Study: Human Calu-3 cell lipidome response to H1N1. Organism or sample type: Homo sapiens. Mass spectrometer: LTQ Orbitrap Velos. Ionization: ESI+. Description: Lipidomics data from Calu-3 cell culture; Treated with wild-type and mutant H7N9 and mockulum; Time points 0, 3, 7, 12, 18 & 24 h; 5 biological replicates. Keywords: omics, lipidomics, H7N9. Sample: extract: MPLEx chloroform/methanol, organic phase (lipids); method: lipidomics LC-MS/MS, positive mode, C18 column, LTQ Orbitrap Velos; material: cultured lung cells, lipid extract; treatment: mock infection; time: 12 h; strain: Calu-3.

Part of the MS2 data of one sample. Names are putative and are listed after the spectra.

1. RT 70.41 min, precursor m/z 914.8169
<peak mz="95.086" i="373"/> [C7H11+]
<peak mz="97.101" i="147"/> [C7H13+]
<peak mz="109.101" i="255"/> [C8H13+]
<peak mz="121.101" i="195"/> [C9H13+]
<peak mz="123.117" i="150"/> [C9H15+]
<peak mz="135.117" i="181"/> [C10H15+]
<peak mz="184.073" i="144"/>
<peak mz="265.252" i="200"/> [C18H33O+]
<peak mz="589.518" i="176"/> [C38H69O4+]
<peak mz="601.519" i="642"/> [C39H69O4+]
<peak mz="603.534" i="148"/> [C39H71O4+]
<peak mz="615.534" i="999"/> [C40H71O4+]
<peak mz="617.550" i="644"/> [C40H73O4+]
<peak mz="629.550" i="186"/> [C41H73O4+]
2. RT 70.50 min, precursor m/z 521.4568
<peak mz="93.070" i="189"/> [C7H9+]
<peak mz="95.086" i="999"/> [C7H11+]
<peak mz="97.101" i="343"/> [C7H13+]
<peak mz="99.081" i="57"/> [C6H11O+]
<peak mz="107.086" i="150"/> [C8H11+]
<peak mz="109.101" i="642"/> [C8H13+]
<peak mz="111.117" i="124"/> [C8H15+]
<peak mz="121.101" i="524"/> [C9H13+]
<peak mz="123.117" i="267"/> [C9H15+]
<peak mz="135.117" i="386"/> [C10H15+]
<peak mz="137.133" i="97"/> [C10H17+]
<peak mz="139.112" i="60"/> [C9H15O+]
<peak mz="149.133" i="147"/> [C11H17+]
<peak mz="521.450" i="95"/>
3. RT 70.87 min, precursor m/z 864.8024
<peak mz="95.086" i="427"/> [C7H11+]
<peak mz="97.101" i="210"/> [C7H13+]
<peak mz="109.101" i="295"/> [C8H13+]
<peak mz="123.117" i="182"/> [C9H15+]
<peak mz="239.237" i="149"/> [C16H31O+]
<peak mz="269.226" i="134"/> [C20H29+]
<peak mz="293.227" i="195"/> [C22H29+]
<peak mz="311.237" i="740"/> [C22H31O+]
<peak mz="565.519" i="511"/> [C36H69O4+]
<peak mz="566.522" i="948"/>
<peak mz="577.519" i="398"/> [C37H69O4+]
<peak mz="578.523" i="999"/>
<peak mz="591.534" i="440"/> [C38H71O4+]
<peak mz="592.538" i="929"/>
4. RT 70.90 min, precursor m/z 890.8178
<peak mz="95.086" i="140"/> [C7H11+]
<peak mz="97.101" i="90"/> [C7H13+]
<peak mz="109.101" i="115"/> [C8H13+]
<peak mz="111.117" i="53"/> [C8H15+]
<peak mz="121.101" i="55"/> [C9H13+]
<peak mz="123.117" i="66"/> [C9H15+]
<peak mz="135.117" i="64"/> [C10H15+]
<peak mz="265.253" i="174"/> [C18H33O+]
<peak mz="563.501" i="76"/> [C36H67O4+]
<peak mz="577.520" i="111"/> [C37H69O4+]
<peak mz="591.534" i="999"/> [C38H71O4+]
<peak mz="603.535" i="413"/> [C39H71O4+]
<peak mz="617.551" i="79"/> [C40H73O4+]
<peak mz="631.567" i="54"/> [C41H75O4+]
5. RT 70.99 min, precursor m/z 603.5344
<peak mz="93.070" i="299"/> [C7H9+]
<peak mz="95.086" i="999"/> [C7H11+]
<peak mz="97.101" i="443"/> [C7H13+]
<peak mz="107.086" i="255"/> [C8H11+]
<peak mz="109.101" i="628"/> [C8H13+]
<peak mz="111.117" i="172"/> [C8H15+]
<peak mz="121.101" i="553"/> [C9H13+]
<peak mz="123.117" i="246"/> [C9H15+]
<peak mz="135.117" i="496"/> [C10H15+]
<peak mz="137.133" i="96"/> [C10H17+]
<peak mz="149.133" i="222"/> [C11H17+]
<peak mz="163.148" i="88"/> [C12H19+]
<peak mz="247.242" i="78"/> [C18H31+]
<peak mz="265.253" i="96"/> [C18H33O+]
6. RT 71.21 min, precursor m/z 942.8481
<peak mz="95.086" i="424"/> [C7H11+]
<peak mz="97.101" i="181"/> [C7H13+]
<peak mz="109.101" i="372"/> [C8H13+]
<peak mz="121.101" i="280"/> [C9H13+]
<peak mz="123.117" i="200"/> [C9H15+]
<peak mz="135.117" i="234"/> [C10H15+]
<peak mz="265.253" i="226"/> [C18H33O+]
<peak mz="601.519" i="198"/> [C39H69O4+]
<peak mz="603.535" i="343"/> [C39H71O4+]
<peak mz="615.534" i="310"/> [C40H71O4+]
<peak mz="617.551" i="296"/> [C40H73O4+]
<peak mz="629.551" i="360"/> [C41H73O4+]
<peak mz="643.565" i="999"/> [C42H75O4+]
<peak mz="645.582" i="409"/> [C42H77O4+]
7. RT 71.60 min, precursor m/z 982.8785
<peak mz="95.086" i="645"/> [C7H11+]
<peak mz="97.101" i="194"/> [C7H13+]
<peak mz="109.101" i="461"/> [C8H13+]
<peak mz="121.101" i="380"/> [C9H13+]
<peak mz="123.117" i="250"/> [C9H15+]
<peak mz="135.117" i="321"/> [C10H15+]
<peak mz="149.133" i="184"/> [C11H17+]
<peak mz="265.253" i="246"/> [C18H33O+]
<peak mz="601.519" i="622"/> [C39H69O4+]
<peak mz="603.536" i="191"/> [C39H71O4+]
<peak mz="629.551" i="188"/> [C41H73O4+]
<peak mz="655.567" i="191"/> [C43H75O4+]
<peak mz="683.598" i="999"/> [C45H79O4+]
<peak mz="685.613" i="862"/> [C45H81O4+]
8. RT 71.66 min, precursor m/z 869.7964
<peak mz="95.086" i="119"/> [C7H11+]
<peak mz="109.101" i="88"/> [C8H13+]
<peak mz="133.101" i="81"/> [C10H13+]
<peak mz="184.073" i="229"/> [C9H12O4+•]
<peak mz="203.179" i="356"/> [C15H23+]
<peak mz="217.195" i="227"/> [C16H25+]
<peak mz="297.258" i="242"/> [C22H33+]
<peak mz="313.274" i="117"/> [C19H37O3+]
<peak mz="315.268" i="999"/> [C22H35O+]
<peak mz="371.295" i="113"/> [C25H39O2+]
<peak mz="537.524" i="230"/> [C35H69O3+]
<peak mz="613.555" i="135"/> [C41H73O3+]
<peak mz="627.535" i="96"/> [C41H71O4+]
<peak mz="869.790" i="126"/> [C57H105O5+ (precursor)]
9. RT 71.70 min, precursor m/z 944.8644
<peak mz="95.086" i="264"/> [C7H11+]
<peak mz="97.101" i="175"/> [C7H13+]
<peak mz="109.101" i="186"/> [C8H13+]
<peak mz="121.101" i="150"/> [C9H13+]
<peak mz="123.117" i="95"/> [C9H15+]
<peak mz="135.117" i="156"/> [C10H15+]
<peak mz="149.133" i="97"/> [C11H17+]
<peak mz="265.253" i="201"/> [C18H33O+]
<peak mz="589.519" i="94"/> [C38H69O4+]
<peak mz="603.534" i="263"/> [C39H71O4+]
<peak mz="617.550" i="508"/> [C40H73O4+]
<peak mz="631.566" i="416"/> [C41H75O4+]
<peak mz="645.582" i="999"/> [C42H77O4+]
<peak mz="659.597" i="130"/> [C43H79O4+]
10. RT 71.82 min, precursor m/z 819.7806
<peak mz="95.086" i="72"/> [C7H11+]
<peak mz="97.101" i="303"/> [C7H13+]
<peak mz="103.956" i="43"/>
<peak mz="109.101" i="76"/> [C8H13+]
<peak mz="111.117" i="128"/> [C8H15+]
<peak mz="170.881" i="46"/>
<peak mz="184.073" i="65"/>
<peak mz="257.248" i="999"/> [C16H33O2+]
<peak mz="317.017" i="46"/>
<peak mz="364.009" i="50"/>
<peak mz="490.282" i="54"/>
<peak mz="563.539" i="114"/> [C37H71O3+]
<peak mz="614.353" i="45"/>
<peak mz="761.220" i="55"/>
11. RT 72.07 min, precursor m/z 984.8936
<peak mz="95.086" i="261"/> [C7H11+]
<peak mz="97.101" i="115"/> [C7H13+]
<peak mz="109.101" i="195"/> [C8H13+]
<peak mz="121.101" i="152"/> [C9H13+]
<peak mz="123.117" i="95"/> [C9H15+]
<peak mz="135.117" i="163"/> [C10H15+]
<peak mz="149.132" i="81"/> [C11H17+]
<peak mz="247.242" i="90"/> [C18H31+]
<peak mz="265.252" i="196"/> [C18H33O+]
<peak mz="601.519" i="110"/> [C39H69O4+]
<peak mz="603.535" i="506"/> [C39H71O4+]
<peak mz="657.581" i="89"/> [C43H77O4+]
<peak mz="685.612" i="999"/> [C45H81O4+]
<peak mz="687.629" i="136"/> [C45H83O4+]
12. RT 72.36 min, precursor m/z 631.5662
<peak mz="93.070" i="149"/> [C7H9+]
<peak mz="95.086" i="885"/> [C7H11+]
<peak mz="97.101" i="517"/> [C7H13+]
<peak mz="107.086" i="172"/> [C8H11+]
<peak mz="109.101" i="625"/> [C8H13+]
<peak mz="111.117" i="267"/> [C8H15+]
<peak mz="121.101" i="498"/> [C9H13+]
<peak mz="123.117" i="282"/> [C9H15+]
<peak mz="135.117" i="497"/> [C10H15+]
<peak mz="137.133" i="114"/> [C10H17+]
<peak mz="149.133" i="244"/> [C11H17+]
<peak mz="265.253" i="230"/> [C18H33O+]
<peak mz="293.284" i="235"/> [C20H37O+]
<peak mz="631.566" i="999"/> [C41H75O4+ (precursor)]
13. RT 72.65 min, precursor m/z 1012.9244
<peak mz="95.086" i="374"/> [C7H11+]
<peak mz="97.101" i="170"/> [C7H13+]
<peak mz="109.101" i="268"/> [C8H13+]
<peak mz="121.101" i="202"/> [C9H13+]
<peak mz="123.117" i="138"/> [C9H15+]
<peak mz="135.117" i="193"/> [C10H15+]
<peak mz="149.133" i="99"/> [C11H17+]
<peak mz="265.252" i="248"/> [C18H33O+]
<peak mz="603.534" i="539"/> [C39H71O4+]
<peak mz="629.550" i="99"/> [C41H73O4+]
<peak mz="631.565" i="168"/> [C41H75O4+]
<peak mz="685.613" i="207"/> [C45H81O4+]
<peak mz="713.644" i="999"/> [C47H85O4+]
<peak mz="715.660" i="101"/> [C47H87O4+]
14. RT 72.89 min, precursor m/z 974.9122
<peak mz="95.086" i="377"/> [C7H11+]
<peak mz="97.101" i="239"/> [C7H13+]
<peak mz="109.101" i="310"/> [C8H13+]
<peak mz="111.117" i="154"/> [C8H15+]
<peak mz="123.117" i="192"/> [C9H15+]
<peak mz="265.253" i="205"/> [C18H33O+]
<peak mz="563.502" i="193"/> [C36H67O4+]
<peak mz="577.519" i="579"/> [C37H69O4+]
<peak mz="591.534" i="614"/> [C38H71O4+]
<peak mz="661.612" i="275"/> [C43H81O4+]
<peak mz="673.614" i="162"/> [C44H81O4+]
<peak mz="675.628" i="999"/> [C44H83O4+]
<peak mz="687.628" i="228"/> [C45H83O4+]
<peak mz="701.644" i="758"/> [C46H85O4+]
15. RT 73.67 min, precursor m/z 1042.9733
<peak mz="95.086" i="322"/> [C7H11+]
<peak mz="97.101" i="241"/> [C7H13+]
<peak mz="109.101" i="241"/> [C8H13+]
<peak mz="111.117" i="118"/> [C8H15+]
<peak mz="121.101" i="137"/> [C9H13+]
<peak mz="123.117" i="164"/> [C9H15+]
<peak mz="265.252" i="220"/> [C18H33O+]
<peak mz="377.376" i="137"/> [C26H49O+]
<peak mz="603.536" i="190"/> [C39H71O4+]
<peak mz="631.565" i="569"/> [C41H75O4+]
<peak mz="659.597" i="352"/> [C43H79O4+]
<peak mz="687.628" i="335"/> [C45H83O4+]
<peak mz="715.660" i="575"/> [C47H87O4+]
<peak mz="743.691" i="999"/> [C49H91O4+]
16. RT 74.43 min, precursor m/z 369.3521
<peak mz="95.086" i="61"/> [C7H11+]
<peak mz="109.101" i="84"/> [C8H13+]
<peak mz="135.117" i="119"/> [C10H15+]
<peak mz="147.117" i="136"/> [C11H15+]
<peak mz="149.132" i="64"/> [C11H17+]
<peak mz="161.132" i="138"/> [C12H17+]
<peak mz="175.148" i="64"/> [C13H19+]
<peak mz="189.164" i="54"/> [C14H21+]
<peak mz="215.179" i="54"/> [C16H23+]
<peak mz="243.211" i="70"/> [C18H27+]
<peak mz="257.226" i="54"/> [C19H29+]
<peak mz="259.242" i="66"/> [C19H31+]
<peak mz="327.078" i="85"/>
<peak mz="369.352" i="999"/> [C27H45+ (precursor)]
17. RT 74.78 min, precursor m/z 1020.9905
<peak mz="95.086" i="114"/> [C7H11+]
<peak mz="97.101" i="71"/> [C7H13+]
<peak mz="109.101" i="86"/> [C8H13+]
<peak mz="111.117" i="51"/> [C8H15+]
<peak mz="123.117" i="60"/> [C9H15+]
<peak mz="137.133" i="37"/>
<peak mz="267.268" i="41"/> [C18H35O+]
<peak mz="323.331" i="25"/>
<peak mz="397.368" i="21"/>
<peak mz="663.629" i="999"/> [C43H83O4+]
<peak mz="719.691" i="362"/> [C47H91O4+]
18. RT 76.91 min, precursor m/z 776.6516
<peak mz="184.072" i="999"/> [C9H12O4+•]
<peak mz="185.101" i="44"/>
<peak mz="392.348" i="76"/>
<peak mz="415.273" i="49"/>
<peak mz="538.412" i="73"/>
<peak mz="591.423" i="186"/>
<peak mz="686.596" i="53"/>
<peak mz="717.803" i="65"/>
<peak mz="718.686" i="52"/>
<peak mz="733.536" i="75"/>
<peak mz="740.633" i="46"/> [C44H87NO5P+ (2 H2O lost)]
<peak mz="745.973" i="72"/>
<peak mz="758.619" i="221"/>
<peak mz="759.652" i="150"/>

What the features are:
1 (914.8169): [M+NH4]+ of TG 55:4, C58H104O6 (rule-based lipid annotation).
2 (521.4568): C33H61O4+; most likely C33H62O5 as [M+H-H2O]+. No structure assigned. Likely class: Glycerolipids. Estimated probability 0.93.
3 (864.8024): [M+NH4]+ of TG 51:1, C54H102O6 (rule-based lipid annotation).
4 (890.8178): triacylglycerol; TG 53:2; C56H104O6; [M+NH4]+.
5 (603.5344): Ion formula C39H71O4+; adduct and structure open. Likely class: Glycerolipids.
6 (942.8481): [M+NH4]+ of TG 57:4, C60H108O6 (rule-based lipid annotation). Only the total of carbons and double bonds is known.
7 (982.8785): Lipid: TG 60:5 (C63H112O6, [M+NH4]+).
8 (869.7964): C57H105O5+; most likely C57H104O5 as [M+H]+. No structure assigned. Likely class: Glycerolipids.
9 (944.8644): [M+NH4]+ of TG 57:3, C60H110O6 (rule-based lipid annotation).
10 (819.7806): C53H103O5+; most likely C53H102O5 as [M+H]+. No structure assigned. Likely class: Glycerolipids.
11 (984.8936): [M+NH4]+ of TG 60:4, C63H114O6 (rule-based lipid annotation).
12 (631.5662): Ion formula probably C41H75O4+.
13 (1012.9244): Level 3: TG 62:4 | C65H118O6 | [M+NH4]+.
14 (974.9122): [M+NH4]+ of TG 59:2, C62H116O6 (rule-based lipid annotation).
15 (1042.9733): Ion formula probably C67H128NO6+.
16 (369.3521): Ion formula C27H45+; adduct and structure open. Likely class: Steroids and steroid derivatives. Estimated probability 1.00.
17 (1020.9905): triacylglycerol; TG 62:0; C65H126O6; [M+NH4]+. Only the total of carbons and double bonds is known.
18 (776.6516): ether phosphatidylcholine; PC O-36:0; C44H90NO7P; [M+H]+. Sum composition; the individual chains are not resolved.
